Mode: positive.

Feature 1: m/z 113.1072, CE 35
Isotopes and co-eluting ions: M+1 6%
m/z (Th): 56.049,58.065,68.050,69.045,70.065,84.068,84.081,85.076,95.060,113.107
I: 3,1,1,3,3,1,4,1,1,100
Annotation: [M+H]+ of C6H12N2. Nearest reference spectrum 1,4-Diazabicyclo[2.2.2]octane, C1CN2CCN1CC2; the fit is partial, so an isomer is as likely. Class: Organoheterocyclic compounds / Diazinanes. It comes off at 707 s.
Peaks: 56.049 = C3H6N+ (C3H7N lost); 58.065 = C3H8N+ (C3H5N lost); 70.065 = C4H8N+ (C2H5N lost); 84.081 = C5H10N+ (CH3N lost); 113.107 = C6H13N2+ precursor

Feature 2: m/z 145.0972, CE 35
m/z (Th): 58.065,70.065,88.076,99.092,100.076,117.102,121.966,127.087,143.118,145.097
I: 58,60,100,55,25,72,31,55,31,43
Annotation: C6H13N2O2+; most likely C6H12N2O2 as [M+H]+. No structure assigned. Class: Carboxylic acids and derivatives. It comes off at 708 s.
Peaks: 58.065 = C3H8N+ (C3H5NO2 lost); 70.065 = C4H8N+ (C2H5NO2 lost); 88.076 = C4H10NO+ (C2H3NO lost); 99.092 = C5H11N2+ (CH2O2 lost); 100.076 = C5H10NO+ (CH3NO lost); 117.102 = C5H13N2O+ (CO lost); 127.087 = C6H11N2O+ (H2O lost); 145.097 = C6H13N2O2+ precursor
Candidates for C6H12N2O2 [M+H]+, with the chance of each: 1-(2-hydroxyethyl)piperazin-2-one, O=C1CNCCN1CCO, p=34%; 4-(2-hydroxyethyl)piperazin-2-one, O=C1CN(CCO)CCN1, p=10%; other, p=56%

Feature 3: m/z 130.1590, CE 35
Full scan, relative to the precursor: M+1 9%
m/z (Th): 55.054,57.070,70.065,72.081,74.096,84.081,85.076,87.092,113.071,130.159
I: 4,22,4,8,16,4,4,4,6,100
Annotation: The ion is C8H20N+. Class: Organonitrogen compounds. Possibly formed in the source. It comes off at 708 s.
Peaks: 55.054 = C4H7+ (C4H13N lost); 57.070 = C4H9+ (C4H11N lost); 72.081 = C4H10N+ (C4H10 lost); 74.096 = C4H12N+ (C4H8 lost); 130.159 = C8H20N+ precursor

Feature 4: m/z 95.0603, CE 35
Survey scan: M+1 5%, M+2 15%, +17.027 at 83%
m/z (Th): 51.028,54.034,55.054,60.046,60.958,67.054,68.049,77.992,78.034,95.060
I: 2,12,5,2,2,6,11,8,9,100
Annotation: The ion is C5H7N2+. It comes off at 708 s.
Peaks: 54.034 = C3H4N+ (C2H3N lost); 55.054 = C4H7+ (CN2 lost); 68.049 = C4H6N+ (HCN lost); 78.034 = C5H4N+ (NH3 lost); 95.060 = C5H7N2+ precursor

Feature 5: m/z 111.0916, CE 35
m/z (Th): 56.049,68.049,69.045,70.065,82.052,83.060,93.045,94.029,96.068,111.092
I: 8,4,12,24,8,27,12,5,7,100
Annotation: The ion is C6H11N2+. It comes off at 708 s.
Peaks: 56.049 = C3H6N+ (C3H5N lost); 68.049 = C4H6N+ (C2H5N lost); 69.045 = C3H5N2+ (C3H6 lost); 70.065 = C4H8N+ (C2H3N lost); 83.060 = C4H7N2+ (C2H4 lost); 111.092 = C6H11N2+ precursor

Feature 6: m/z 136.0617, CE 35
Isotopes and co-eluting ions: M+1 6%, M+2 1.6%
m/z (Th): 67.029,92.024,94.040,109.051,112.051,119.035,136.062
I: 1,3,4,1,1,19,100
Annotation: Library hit: Adenine; C5H5N5; [M+H]+; [nH]1cnc2c(N)ncnc12. Stereochemistry is not determined. Compound class: Organoheterocyclic compounds / Imidazopyrimidines. It comes off at 708 s.
Peaks: 67.029 = C3H3N2+ (C2H3N3 lost); 92.024 = C4H2N3+ (CH4N2 lost); 94.040 = C4H4N3+ (CH2N2 lost); 109.051 = C4H5N4+ (HCN lost); 119.035 = C5H3N4+ (NH3 lost); 136.062 = C5H6N5+ precursor

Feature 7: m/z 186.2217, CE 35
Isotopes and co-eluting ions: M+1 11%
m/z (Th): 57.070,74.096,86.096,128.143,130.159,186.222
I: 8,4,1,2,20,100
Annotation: Tributylamine, C12H27N, [M+H]+, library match (level 2). SMILES CCCCN(CCCC)CCCC A positional isomer or stereoisomer could give the same spectrum. It comes off at 709 s.
Peaks: 57.070 = C4H9+ (*CCCC); 74.096 = C4H12N+ (C8H16 lost); 86.096 = C5H12N+ (C7H16 lost); 128.143 = C8H18N+ (*N(CCCC)CCCC); 130.159 = C8H20N+ (*N(CCCC)CCCC); 186.222 = C12H28N+ precursor

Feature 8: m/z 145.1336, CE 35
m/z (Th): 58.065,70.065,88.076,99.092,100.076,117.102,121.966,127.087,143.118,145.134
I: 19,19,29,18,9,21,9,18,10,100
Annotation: C7H17N2O+; most likely C7H16N2O as [M+H]+. No structure assigned. It comes off at 709 s.
Peaks: 58.065 = C3H8N+ (C4H9NO lost); 70.065 = C4H8N+ (C3H9NO lost); 88.076 = C4H10NO+ (C3H7N lost); 99.092 = C5H11N2+ (C2H6O lost); 100.076 = C5H10NO+ (C2H7N lost); 117.102 = C5H13N2O+ (C2H4 lost); 145.134 = C7H17N2O+ precursor
Candidates for C7H16N2O [M+H]+, with the chance of each: 2-(4-methylpiperazin-1-yl)ethanol, CN1CCN(CCO)CC1, p=50%; 2-(1,4-diazepan-1-yl)ethanol, OCCN1CCCNCC1, p=9%; other, p=41%

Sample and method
Source: Homo sapiens
MS platform: Thermo Orbitrap Fusion Lumos Tribrid
Material: pre-infusion CD19 CAR-T cells
Method: HILIC positive mode
Clinical group: leukemia
Sample: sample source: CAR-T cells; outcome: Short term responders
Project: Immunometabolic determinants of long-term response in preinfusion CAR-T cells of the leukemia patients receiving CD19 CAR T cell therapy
